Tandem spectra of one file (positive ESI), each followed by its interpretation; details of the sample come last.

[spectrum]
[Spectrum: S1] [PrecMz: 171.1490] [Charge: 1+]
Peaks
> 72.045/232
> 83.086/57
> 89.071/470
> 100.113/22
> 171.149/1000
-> Likely formula C9H18N2O ([M+H]+, ion C9H19N2O+). It comes off at 12.4 min.
Chance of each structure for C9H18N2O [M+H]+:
  3-Cyclohexyl-1,1-dimethylurea, CN(C)C(=O)NC1CCCCC1 0.28
  something else 0.72
Peaks:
  171.149 C9H19N2O+ (precursor)
  100.113 C6H14N+
  89.071 C3H9N2O+
  83.086 C6H11+
  72.045 C3H6NO+

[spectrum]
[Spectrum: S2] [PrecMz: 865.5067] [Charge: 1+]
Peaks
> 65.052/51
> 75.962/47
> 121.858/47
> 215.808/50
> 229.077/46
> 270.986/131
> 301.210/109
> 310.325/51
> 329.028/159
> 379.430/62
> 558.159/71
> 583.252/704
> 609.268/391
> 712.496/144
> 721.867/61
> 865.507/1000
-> Not annotated. It comes off at 12.9 min.

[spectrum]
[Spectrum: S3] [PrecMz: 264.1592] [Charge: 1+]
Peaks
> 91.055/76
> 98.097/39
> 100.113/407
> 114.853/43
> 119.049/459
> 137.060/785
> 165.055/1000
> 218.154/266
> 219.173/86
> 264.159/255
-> Likely formula C15H21NO3 ([M+H]+, ion C15H22NO3+). Class: Carboxylic acids and derivatives. It comes off at 12.7 min.
Chance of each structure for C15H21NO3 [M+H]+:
  2-(cyclohexylamino)-2-(4-hydroxyphenyl)propanoic acid, CC(NC1CCCCC1)(C(=O)O)c1ccc(O)cc1 0.21
  something else 0.79
Peaks:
  264.159 C15H22NO3+ (precursor)
  218.154 C14H20NO+
  165.055 C9H9O3+
  137.060 C8H9O2+
  119.049 C8H7O+
  100.113 C6H14N+
  91.055 C7H7+

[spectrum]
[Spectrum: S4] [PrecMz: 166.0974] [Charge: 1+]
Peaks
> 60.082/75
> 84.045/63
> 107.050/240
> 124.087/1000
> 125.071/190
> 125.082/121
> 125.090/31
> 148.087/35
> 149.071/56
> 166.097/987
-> Likely formula C8H11N3O ([M+H]+, ion C8H12N3O+). It comes off at 12.8 min.
Chance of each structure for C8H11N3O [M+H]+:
  N-(2,5-dimethylpyrimidin-4-yl)acetamide, CC(=O)Nc1nc(C)ncc1C (in silico) 0.09
  CC(=O)Nc1cnc(C)nc1C (in silico) 0.04
  CC(=O)Nc1nc(C)cnc1C (in silico) 0.04
  something else 0.83
Peaks:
  166.097 C8H12N3O+ (precursor)
  149.071 C8H9N2O+
  125.071 C6H9N2O+
  124.087 C6H10N3+
  107.050 C7H7O+
  84.045 C4H6NO+

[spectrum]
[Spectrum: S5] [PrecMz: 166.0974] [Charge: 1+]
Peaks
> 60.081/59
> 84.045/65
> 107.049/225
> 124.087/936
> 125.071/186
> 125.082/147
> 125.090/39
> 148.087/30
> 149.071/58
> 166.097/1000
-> Likely formula C8H11N3O ([M+H]+, ion C8H12N3O+). It comes off at 13.1 min.
Chance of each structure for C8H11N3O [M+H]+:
  N-(2,5-dimethylpyrimidin-4-yl)acetamide, CC(=O)Nc1nc(C)ncc1C (in silico) 0.09
  CC(=O)Nc1cnc(C)nc1C (in silico) 0.04
  CC(=O)Nc1nc(C)cnc1C (in silico) 0.04
  something else 0.83
Peaks:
  166.097 C8H12N3O+ (precursor)
  149.071 C8H9N2O+
  125.071 C6H9N2O+
  124.087 C6H10N3+
  107.049 C7H7O+
  84.045 C4H6NO+

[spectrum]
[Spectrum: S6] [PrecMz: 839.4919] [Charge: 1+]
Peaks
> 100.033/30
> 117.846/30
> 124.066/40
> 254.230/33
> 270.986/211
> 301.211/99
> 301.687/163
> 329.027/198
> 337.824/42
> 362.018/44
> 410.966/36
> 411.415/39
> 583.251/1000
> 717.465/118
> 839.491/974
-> Unknown. It comes off at 13.1 min.

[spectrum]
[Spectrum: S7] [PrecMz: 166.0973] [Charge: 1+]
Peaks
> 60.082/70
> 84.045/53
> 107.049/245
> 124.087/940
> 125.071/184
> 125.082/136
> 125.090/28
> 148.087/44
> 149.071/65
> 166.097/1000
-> Likely formula C8H11N3O ([M+H]+, ion C8H12N3O+). It comes off at 13.0 min.
Chance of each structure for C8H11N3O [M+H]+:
  N-(2,5-dimethylpyrimidin-4-yl)acetamide, CC(=O)Nc1nc(C)ncc1C (in silico) 0.09
  CC(=O)Nc1cnc(C)nc1C (in silico) 0.04
  CC(=O)Nc1nc(C)cnc1C (in silico) 0.04
  something else 0.83
Peaks:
  166.097 C8H12N3O+ (precursor)
  149.071 C8H9N2O+
  148.087 C8H10N3+
  125.071 C6H9N2O+
  124.087 C6H10N3+
  107.049 C7H7O+
  84.045 C4H6NO+

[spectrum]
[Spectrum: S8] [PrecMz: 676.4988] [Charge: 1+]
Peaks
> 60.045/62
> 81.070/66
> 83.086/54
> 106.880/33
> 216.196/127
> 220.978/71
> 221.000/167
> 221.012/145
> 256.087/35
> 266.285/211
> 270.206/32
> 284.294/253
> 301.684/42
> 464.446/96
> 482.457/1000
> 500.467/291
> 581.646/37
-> Likely formula C36H69NO10 ([M+H]+, ion C36H70NO10+). It comes off at 13.0 min.
Chance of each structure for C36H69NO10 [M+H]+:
  CCCCCCCCCCCCCCCC(O)C(COC1OC(C(=O)O)C(O)C(O)C1O)NC(=O)C(O)CCCCCCCCCC (in silico) 0.19
  something else 0.81
Peaks:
  500.467 C30H62NO4+
  482.457 C30H60NO3+
  464.446 C30H58NO2+
  284.294 C18H38NO+
  266.285 C18H36N+
  216.196 C12H26NO2+
  83.086 C6H11+
  81.070 C6H9+
  60.045 C2H6NO+

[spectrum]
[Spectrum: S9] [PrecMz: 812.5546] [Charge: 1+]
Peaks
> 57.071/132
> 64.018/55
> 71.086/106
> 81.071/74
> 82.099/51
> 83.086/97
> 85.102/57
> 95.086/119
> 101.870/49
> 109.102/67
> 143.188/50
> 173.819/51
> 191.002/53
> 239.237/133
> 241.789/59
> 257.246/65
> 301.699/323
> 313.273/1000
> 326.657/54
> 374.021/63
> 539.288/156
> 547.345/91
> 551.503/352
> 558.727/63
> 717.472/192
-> SQDG 16:0_16:0, C41H78O12S, [M+NH4]+; sulfoquinovosyldiacylglycerol by its class-specific fragments. The spectrum gives chain length, not branching or attachment site. It comes off at 13.2 min.
Peaks:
  539.288 C25H47O10S+
  239.237 C16H31O+
  191.002 C6H7O5S+
  109.102 C8H13+
  95.086 C7H11+
  85.102 C6H13+
  83.086 C6H11+
  81.071 C6H9+
  71.086 C5H11+
  64.018 C4H2N+
  57.071 C4H9+

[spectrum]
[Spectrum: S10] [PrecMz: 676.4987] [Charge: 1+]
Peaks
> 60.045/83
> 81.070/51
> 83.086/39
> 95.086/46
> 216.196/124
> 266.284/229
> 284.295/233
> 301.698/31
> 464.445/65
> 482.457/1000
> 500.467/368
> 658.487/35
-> Likely formula C36H69NO10 ([M+H]+, ion C36H70NO10+). It comes off at 13.1 min.
Chance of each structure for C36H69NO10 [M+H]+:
  CCCCCCCCCCCCCCCC(O)C(COC1OC(C(=O)O)C(O)C(O)C1O)NC(=O)C(O)CCCCCCCCCC (in silico) 0.19
  something else 0.81
Peaks:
  500.467 C30H62NO4+
  482.457 C30H60NO3+
  284.295 C18H38NO+
  266.284 C18H36N+
  216.196 C12H26NO2+
  95.086 C7H11+
  81.070 C6H9+
  60.045 C2H6NO+

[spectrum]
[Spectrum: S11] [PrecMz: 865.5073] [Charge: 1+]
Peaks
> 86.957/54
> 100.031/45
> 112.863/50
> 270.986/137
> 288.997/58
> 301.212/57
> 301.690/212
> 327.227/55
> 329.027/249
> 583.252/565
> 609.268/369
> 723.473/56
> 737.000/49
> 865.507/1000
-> Not annotated. It comes off at 13.1 min.

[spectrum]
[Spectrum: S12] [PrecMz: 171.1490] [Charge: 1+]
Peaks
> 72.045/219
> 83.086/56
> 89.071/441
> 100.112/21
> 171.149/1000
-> Likely formula C9H18N2O ([M+H]+, ion C9H19N2O+). It comes off at 12.5 min.
Chance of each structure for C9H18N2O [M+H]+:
  3-Cyclohexyl-1,1-dimethylurea, CN(C)C(=O)NC1CCCCC1 0.28
  something else 0.72
Peaks:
  171.149 C9H19N2O+ (precursor)
  100.112 C6H14N+
  89.071 C3H9N2O+
  83.086 C6H11+
  72.045 C3H6NO+

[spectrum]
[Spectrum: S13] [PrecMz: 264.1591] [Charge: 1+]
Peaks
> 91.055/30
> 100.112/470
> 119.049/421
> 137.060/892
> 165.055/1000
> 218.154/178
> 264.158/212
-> Likely formula C15H21NO3 ([M+H]+, ion C15H22NO3+). Class: Carboxylic acids and derivatives. It comes off at 12.4 min.
Chance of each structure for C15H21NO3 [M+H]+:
  2-(cyclohexylamino)-2-(4-hydroxyphenyl)propanoic acid, CC(NC1CCCCC1)(C(=O)O)c1ccc(O)cc1 0.21
  something else 0.79
Peaks:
  264.158 C15H22NO3+ (precursor)
  218.154 C14H20NO+
  165.055 C9H9O3+
  137.060 C8H9O2+
  119.049 C8H7O+
  100.112 C6H14N+

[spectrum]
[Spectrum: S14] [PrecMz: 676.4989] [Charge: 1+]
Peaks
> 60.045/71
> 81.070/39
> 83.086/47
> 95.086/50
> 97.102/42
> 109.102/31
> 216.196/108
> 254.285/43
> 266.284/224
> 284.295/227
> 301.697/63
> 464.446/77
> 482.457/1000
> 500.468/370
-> Likely formula C36H69NO10 ([M+H]+, ion C36H70NO10+). It comes off at 13.2 min.
Chance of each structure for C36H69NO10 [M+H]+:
  CCCCCCCCCCCCCCCC(O)C(COC1OC(C(=O)O)C(O)C(O)C1O)NC(=O)C(O)CCCCCCCCCC (in silico) 0.19
  something else 0.81
Peaks:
  500.468 C30H62NO4+
  482.457 C30H60NO3+
  464.446 C30H58NO2+
  284.295 C18H38NO+
  266.284 C18H36N+
  254.285 C17H36N+
  216.196 C12H26NO2+
  97.102 C7H13+
  95.086 C7H11+
  83.086 C6H11+
  60.045 C2H6NO+

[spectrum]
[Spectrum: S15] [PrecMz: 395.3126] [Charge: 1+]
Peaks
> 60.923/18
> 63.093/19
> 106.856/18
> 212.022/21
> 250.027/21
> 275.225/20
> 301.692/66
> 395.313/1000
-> Not annotated. It comes off at 12.6 min.

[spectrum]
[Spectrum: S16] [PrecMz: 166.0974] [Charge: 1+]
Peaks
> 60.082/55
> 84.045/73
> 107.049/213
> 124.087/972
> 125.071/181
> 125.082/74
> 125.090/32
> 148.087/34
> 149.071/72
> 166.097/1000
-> Likely formula C8H11N3O ([M+H]+, ion C8H12N3O+). It comes off at 12.5 min.
Chance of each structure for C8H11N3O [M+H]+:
  N-(2,5-dimethylpyrimidin-4-yl)acetamide, CC(=O)Nc1nc(C)ncc1C (in silico) 0.09
  CC(=O)Nc1cnc(C)nc1C (in silico) 0.04
  CC(=O)Nc1nc(C)cnc1C (in silico) 0.04
  something else 0.83
Peaks:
  166.097 C8H12N3O+ (precursor)
  149.071 C8H9N2O+
  125.071 C6H9N2O+
  124.087 C6H10N3+
  107.049 C7H7O+
  84.045 C4H6NO+

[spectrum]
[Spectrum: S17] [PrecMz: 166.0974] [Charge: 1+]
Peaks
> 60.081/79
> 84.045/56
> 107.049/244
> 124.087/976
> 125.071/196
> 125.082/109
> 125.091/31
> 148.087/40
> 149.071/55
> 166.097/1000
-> Likely formula C8H11N3O ([M+H]+, ion C8H12N3O+). It comes off at 12.6 min.
Chance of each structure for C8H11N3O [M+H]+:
  N-(2,5-dimethylpyrimidin-4-yl)acetamide, CC(=O)Nc1nc(C)ncc1C (in silico) 0.09
  CC(=O)Nc1cnc(C)nc1C (in silico) 0.04
  CC(=O)Nc1nc(C)cnc1C (in silico) 0.04
  something else 0.83
Peaks:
  166.097 C8H12N3O+ (precursor)
  149.071 C8H9N2O+
  148.087 C8H10N3+
  125.071 C6H9N2O+
  124.087 C6H10N3+
  107.049 C7H7O+
  84.045 C4H6NO+

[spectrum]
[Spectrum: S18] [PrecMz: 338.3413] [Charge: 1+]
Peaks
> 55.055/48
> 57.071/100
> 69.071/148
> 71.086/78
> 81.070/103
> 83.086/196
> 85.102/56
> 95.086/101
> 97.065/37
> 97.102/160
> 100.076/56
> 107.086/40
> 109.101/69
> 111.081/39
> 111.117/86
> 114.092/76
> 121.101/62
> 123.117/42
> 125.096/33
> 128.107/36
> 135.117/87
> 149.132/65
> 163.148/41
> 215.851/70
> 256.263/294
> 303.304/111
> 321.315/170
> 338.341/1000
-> Likely formula C22H43NO ([M+H]+, ion C22H44NO+). It comes off at 12.7 min.
Peaks:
  338.341 C22H44NO+ (precursor)
  321.315 C22H41O+
  303.304 C22H39+
  256.263 C16H34NO+
  163.148 C12H19+
  149.132 C11H17+
  135.117 C10H15+
  128.107 C7H14NO+
  125.096 C8H13O+
  123.117 C9H15+
  121.101 C9H13+
  114.092 C6H12NO+
  111.117 C8H15+
  111.081 C7H11O+
  109.101 C8H13+
  107.086 C8H11+
  100.076 C5H10NO+
  97.102 C7H13+
  97.065 C6H9O+
  95.086 C7H11+
  85.102 C6H13+
  83.086 C6H11+
  81.070 C6H9+
  71.086 C5H11+
  69.071 C5H9+
  57.071 C4H9+
  55.055 C4H7+

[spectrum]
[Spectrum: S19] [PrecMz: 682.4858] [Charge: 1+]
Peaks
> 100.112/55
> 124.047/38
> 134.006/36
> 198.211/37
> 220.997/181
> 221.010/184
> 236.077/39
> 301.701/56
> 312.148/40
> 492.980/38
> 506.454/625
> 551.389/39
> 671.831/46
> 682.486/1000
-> Likely formula C36H69NO9 ([M+Na]+, ion C36H69NNaO9+). Class: Sphingolipids. This ion alone may not settle the call. It comes off at 13.3 min.
Peaks:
  682.486 C36H69NNaO9+ (precursor)
  506.454 C30H61NNaO3+
  236.077 C8H14NO7+
  134.006 CH5NNaO5+
  100.112 C6H14N+

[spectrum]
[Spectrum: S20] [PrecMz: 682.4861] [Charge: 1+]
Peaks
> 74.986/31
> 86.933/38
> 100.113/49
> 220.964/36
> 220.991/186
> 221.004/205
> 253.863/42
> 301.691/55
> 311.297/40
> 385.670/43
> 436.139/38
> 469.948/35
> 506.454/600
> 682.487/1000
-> Likely formula C36H69NO9 ([M+Na]+, ion C36H69NNaO9+). Class: Sphingolipids. This ion alone may not settle the call. It comes off at 13.1 min.
Peaks:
  682.487 C36H69NNaO9+ (precursor)
  506.454 C30H61NNaO3+
  220.991 C4H6NaO9+
  100.113 C6H14N+

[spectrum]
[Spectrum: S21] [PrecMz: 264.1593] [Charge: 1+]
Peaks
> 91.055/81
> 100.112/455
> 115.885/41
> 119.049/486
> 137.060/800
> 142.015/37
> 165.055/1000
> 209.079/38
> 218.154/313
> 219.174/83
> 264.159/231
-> Likely formula C15H21NO3 ([M+H]+, ion C15H22NO3+). Class: Carboxylic acids and derivatives. It comes off at 12.9 min.
Chance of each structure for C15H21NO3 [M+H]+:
  2-(cyclohexylamino)-2-(4-hydroxyphenyl)propanoic acid, CC(NC1CCCCC1)(C(=O)O)c1ccc(O)cc1 0.21
  something else 0.79
Peaks:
  264.159 C15H22NO3+ (precursor)
  218.154 C14H20NO+
  165.055 C9H9O3+
  137.060 C8H9O2+
  119.049 C8H7O+
  100.112 C6H14N+
  91.055 C7H7+

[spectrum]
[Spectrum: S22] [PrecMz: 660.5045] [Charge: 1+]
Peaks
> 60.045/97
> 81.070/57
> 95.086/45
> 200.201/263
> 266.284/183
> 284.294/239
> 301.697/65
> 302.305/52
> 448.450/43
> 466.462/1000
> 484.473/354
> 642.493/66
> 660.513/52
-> Likely formula C36H69NO9 ([M+H]+, ion C36H70NO9+). Class: Sphingolipids. It comes off at 13.1 min.
Chance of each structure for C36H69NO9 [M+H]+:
  CCCCCCCCCCCCCCCC(O)C(COC1OC(C(=O)O)C(O)C(O)C1O)NC(=O)CCCCCCCCCCC (in silico) 0.20
  something else 0.80
Peaks:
  660.513 C36H70NO9+ (precursor)
  642.493 C36H68NO8+
  484.473 C30H62NO3+
  466.462 C30H60NO2+
  302.305 C18H40NO2+
  284.294 C18H38NO+
  266.284 C18H36N+
  200.201 C12H26NO+
  95.086 C7H11+
  81.070 C6H9+
  60.045 C2H6NO+

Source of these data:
Organism listed for the study: Synechococcus and Environmental
Acquired on: Q-Exactive HF
Preparation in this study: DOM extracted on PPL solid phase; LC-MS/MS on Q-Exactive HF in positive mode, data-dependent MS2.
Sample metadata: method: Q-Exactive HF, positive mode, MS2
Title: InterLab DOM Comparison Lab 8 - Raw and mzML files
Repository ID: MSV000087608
